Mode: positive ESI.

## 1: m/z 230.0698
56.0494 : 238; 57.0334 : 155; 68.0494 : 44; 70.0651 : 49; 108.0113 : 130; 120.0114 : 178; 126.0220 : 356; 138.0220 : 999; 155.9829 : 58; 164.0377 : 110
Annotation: C6H16NO6S+; most likely C6H15NO6S as [M+H]+. No structure assigned. Likely class: Organic sulfonic acids and derivatives. (p = 1.00). It comes off at 2.3 min.
Structure candidates for C6H15NO6S [M+H]+, most likely first: 0.22 TES, O=S(=O)(O)CCNC(CO)(CO)CO; 0.78 other
Peak assignments: 56.0494: C3H6N+; 57.0334: C3H5O+; 68.0494: C4H6N+; 70.0651: C4H8N+; 108.0113: C2H6NO2S+; 120.0114: C3H6NO2S+; 126.0220: C2H8NO3S+; 138.0220: C3H8NO3S+ (loss of C3H8O3); 164.0377: C5H10NO3S+ (loss of CH6O3)

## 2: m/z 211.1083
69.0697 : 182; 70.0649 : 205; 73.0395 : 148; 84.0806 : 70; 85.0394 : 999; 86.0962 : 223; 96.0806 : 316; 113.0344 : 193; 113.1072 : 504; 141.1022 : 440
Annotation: The ion is C10H15N2O3+. Likely class: Carboxylic acids and derivatives. (p = 0.94). It comes off at 2.3 min.
Structure candidates for C10H14N2O3 [M+H]+, most likely first: 0.15 1-acetyl-3-(2-methylpropylidene)piperazine-2,5-dione, CC(=O)N1CC(=O)NC(=CC(C)C)C1=O; 0.85 other
Peak assignments: 69.0697: C5H9+; 70.0649: C4H8N+; 73.0395: C2H5N2O+; 84.0806: C5H10N+; 85.0394: C3H5N2O+; 86.0962: C5H12N+; 96.0806: C6H10N+; 113.0344: C4H5N2O2+ (loss of C6H10O); 113.1072: C6H13N2+ (loss of C4H2O3); 141.1022: C7H13N2O+ (loss of C3H2O2)

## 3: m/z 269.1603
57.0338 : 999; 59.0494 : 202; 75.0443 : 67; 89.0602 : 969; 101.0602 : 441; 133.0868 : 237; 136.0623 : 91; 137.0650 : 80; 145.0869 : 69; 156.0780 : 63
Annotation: C11H25O7+; most likely C11H24O7 as [M+H]+. No structure assigned. (p = 0.95). It comes off at 2.2 min.
Structure candidates for C11H24O7 [M+H]+, most likely first: 0.21 1,3-bis[2-(2-hydroxyethoxy)ethoxy]propan-2-ol, OCCOCCOCC(O)COCCOCCO; 0.09 2-[2-[2,3-bis(2-hydroxyethoxy)propoxy]ethoxy]ethanol, OCCOCCOCC(COCCO)OCCO; 0.07 2-[2-[1,3-bis(2-hydroxyethoxy)propan-2-yloxy]ethoxy]ethanol, OCCOCCOC(COCCO)COCCO; 0.03 OCCOCCOCC(CO)OCCOCCO (in silico); 0.60 other
Peak assignments: 57.0338: C3H5O+; 59.0494: C3H7O+; 75.0443: C3H7O2+; 89.0602: C4H9O2+; 101.0602: C5H9O2+; 133.0868: C6H13O3+; 145.0869: C7H13O3+

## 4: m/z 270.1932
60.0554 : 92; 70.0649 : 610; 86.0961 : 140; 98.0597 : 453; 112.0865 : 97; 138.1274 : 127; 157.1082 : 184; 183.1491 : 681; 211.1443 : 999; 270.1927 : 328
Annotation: C12H24N5O2+; most likely C12H23N5O2 as [M+H]+. No structure assigned. (p = 0.97). It comes off at 2.1 min.
Structure candidates for C12H23N5O2 [M+H]+, most likely first: 0.44 cyclo(L-Leu-Arg), CC(C)CC1NC(=O)C(CCCNC(=N)N)NC1=O; 0.07 CCC(C)C1NC(=O)C(CCCNC(=N)N)NC1=O (in silico); 0.49 other
Peak assignments: 70.0649: C4H8N+; 86.0961: C5H12N+; 98.0597: C5H8NO+; 112.0865: C5H10N3+; 138.1274: C9H16N+; 157.1082: C6H13N4O+; 183.1491: C10H19N2O+ (loss of C2H5N3O); 211.1443: C11H19N2O2+ (loss of CH5N3); 270.1927: C12H24N5O2+ (precursor)

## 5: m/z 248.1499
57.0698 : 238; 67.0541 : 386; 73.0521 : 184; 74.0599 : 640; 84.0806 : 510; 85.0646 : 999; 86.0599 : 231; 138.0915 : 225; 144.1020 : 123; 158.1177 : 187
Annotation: C11H22NO5+; most likely C11H21NO5 as [M+H]+. No structure assigned. (p = 0.89). It comes off at 2.0 min.
Peak assignments: 57.0698: C4H9+; 67.0541: C5H7+; 74.0599: C3H8NO+; 84.0806: C5H10N+; 85.0646: C5H9O+; 86.0599: C4H8NO+; 138.0915: C8H12NO+; 144.1020: C7H14NO2+; 158.1177: C8H16NO2+ (loss of C3H6O3)

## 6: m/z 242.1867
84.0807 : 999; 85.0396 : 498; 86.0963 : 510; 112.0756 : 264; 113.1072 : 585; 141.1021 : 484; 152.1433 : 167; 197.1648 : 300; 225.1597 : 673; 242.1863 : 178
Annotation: C12H24N3O2+; most likely C12H23N3O2 as [M+H]+. No structure assigned. (p = 0.72). It comes off at 2.0 min.
Structure candidates for C12H23N3O2 [M+H]+, most likely first: 0.23 3-(4-aminobutyl)-6-(2-methylpropyl)piperazine-2,5-dione, CC(C)CC1NC(=O)C(CCCCN)NC1=O; 0.04 3-(4-aminobutyl)-6-[(2S)-butan-2-yl]piperazine-2,5-dione, CCC(C)C1NC(=O)C(CCCCN)NC1=O (in silico); 0.73 other
Peak assignments: 84.0807: C5H10N+; 85.0396: C3H5N2O+; 86.0963: C5H12N+; 112.0756: C6H10NO+; 113.1072: C6H13N2+; 141.1021: C7H13N2O+; 152.1433: C10H18N+ (loss of C2H6N2O2); 197.1648: C11H21N2O+ (loss of CH3NO); 225.1597: C12H21N2O2+ (loss of NH3); 242.1863: C12H24N3O2+ (precursor)

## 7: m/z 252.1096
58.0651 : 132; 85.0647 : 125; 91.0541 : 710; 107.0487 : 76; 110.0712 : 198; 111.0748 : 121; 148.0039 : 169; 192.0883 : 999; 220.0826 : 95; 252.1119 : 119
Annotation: C10H14N5O3+; most likely C10H13N5O3 as [M+H]+. No structure assigned. (p = 0.92). It comes off at 2.1 min.
Peak assignments: 58.0651: C3H8N+; 85.0647: C5H9O+; 91.0541: C7H7+; 107.0487: C7H7O+; 110.0712: C5H8N3+; 192.0883: C8H10N5O+ (loss of C2H4O2); 220.0826: C9H10N5O2+ (loss of CH4O); 252.1119: C10H14N5O3+ (precursor)

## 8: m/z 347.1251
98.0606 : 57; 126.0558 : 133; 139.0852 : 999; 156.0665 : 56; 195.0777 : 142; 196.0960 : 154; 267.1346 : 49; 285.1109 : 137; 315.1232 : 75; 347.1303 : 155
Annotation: Not annotated. It comes off at 2.4 min.

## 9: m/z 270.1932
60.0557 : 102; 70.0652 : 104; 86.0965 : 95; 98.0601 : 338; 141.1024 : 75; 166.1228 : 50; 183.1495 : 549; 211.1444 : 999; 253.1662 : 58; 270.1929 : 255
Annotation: C12H24N5O2+; most likely C12H23N5O2 as [M+H]+. No structure assigned. (p = 1.00). It comes off at 2.2 min.
Structure candidates for C12H23N5O2 [M+H]+, most likely first: 0.44 cyclo(L-Leu-Arg), CC(C)CC1NC(=O)C(CCCNC(=N)N)NC1=O; 0.07 CCC(C)C1NC(=O)C(CCCNC(=N)N)NC1=O (in silico); 0.49 other
Peak assignments: 70.0652: C4H8N+; 86.0965: C5H12N+; 98.0601: C5H8NO+; 141.1024: C7H13N2O+; 166.1228: C10H16NO+; 183.1495: C10H19N2O+ (loss of C2H5N3O); 211.1444: C11H19N2O2+ (loss of CH5N3); 253.1662: C12H21N4O2+ (loss of NH3); 270.1929: C12H24N5O2+ (precursor)

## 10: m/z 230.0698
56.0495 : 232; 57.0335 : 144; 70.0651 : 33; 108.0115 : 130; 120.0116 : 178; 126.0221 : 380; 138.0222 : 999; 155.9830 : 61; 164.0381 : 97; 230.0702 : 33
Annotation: Putatively TES (C6H15NO6S, [M+H]+): O=S(=O)(O)CCNC(CO)(CO)CO Isomers are not excluded. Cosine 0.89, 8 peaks. It comes off at 2.2 min.
Peak assignments: 56.0495: C3H6N+; 57.0335: C3H5O+; 108.0115: C2H6NO2S+; 120.0116: C3H6NO2S+; 126.0221: C2H8NO3S+; 138.0222: C3H8NO3S+ (loss of C3H8O3); 164.0381: C5H10NO3S+ (loss of CH6O3); 230.0702: C6H16NO6S+ (precursor)

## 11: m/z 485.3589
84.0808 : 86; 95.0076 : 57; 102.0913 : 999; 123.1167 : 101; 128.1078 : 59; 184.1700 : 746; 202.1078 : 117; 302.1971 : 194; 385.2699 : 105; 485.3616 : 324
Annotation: C26H49N2O6+; most likely C26H48N2O6 as [M+H]+. No structure assigned. Likely class: Piperidines. (p = 0.99). It comes off at 2.1 min.
Structure candidates for C26H48N2O6 [M+H]+, most likely first: 0.49 CC1(C)CC(OC(=O)CCC(=O)OC2CC(C)(C)N(CCO)C(C)(C)C2)CC(C)(C)N1CCO; 0.05 CCON1C(C)(C)CC(OC(=O)CCC(=O)OC2CC(C)(C)N(OCC)C(C)(C)C2)CC1(C)C; 0.46 other
Peak assignments: 84.0808: C5H10N+; 102.0913: C5H12NO+; 123.1167: C9H15+; 128.1078: C7H14NO+; 184.1700: C11H22NO+; 202.1078: C9H16NO4+; 302.1971: C15H28NO5+; 385.2699: C20H37N2O5+; 485.3616: C26H49N2O6+ (precursor)

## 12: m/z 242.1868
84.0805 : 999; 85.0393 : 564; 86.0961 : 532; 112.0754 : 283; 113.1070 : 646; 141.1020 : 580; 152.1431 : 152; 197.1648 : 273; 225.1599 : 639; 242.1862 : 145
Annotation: C12H24N3O2+; most likely C12H23N3O2 as [M+H]+. No structure assigned. (p = 0.73). It comes off at 2.3 min.
Structure candidates for C12H23N3O2 [M+H]+, most likely first: 0.34 3-(4-aminobutyl)-6-(2-methylpropyl)piperazine-2,5-dione, CC(C)CC1NC(=O)C(CCCCN)NC1=O; 0.12 3-(4-aminobutyl)-6-[(2S)-butan-2-yl]piperazine-2,5-dione, CCC(C)C1NC(=O)C(CCCCN)NC1=O (in silico); 0.54 other
Peak assignments: 84.0805: C5H10N+; 85.0393: C3H5N2O+; 86.0961: C5H12N+; 112.0754: C6H10NO+; 113.1070: C6H13N2+; 141.1020: C7H13N2O+; 152.1431: C10H18N+ (loss of C2H6N2O2); 197.1648: C11H21N2O+ (loss of CH3NO); 225.1599: C12H21N2O2+ (loss of NH3); 242.1862: C12H24N3O2+ (precursor)

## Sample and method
Organism or sample type: Streptomyces coelicolor
MS platform: Orbitrap ID-X
Study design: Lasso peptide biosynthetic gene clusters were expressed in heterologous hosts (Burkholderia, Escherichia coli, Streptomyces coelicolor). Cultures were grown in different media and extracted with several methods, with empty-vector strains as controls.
Method: Orbitrap ID-X LC-MS/MS
Extract: butanol
Data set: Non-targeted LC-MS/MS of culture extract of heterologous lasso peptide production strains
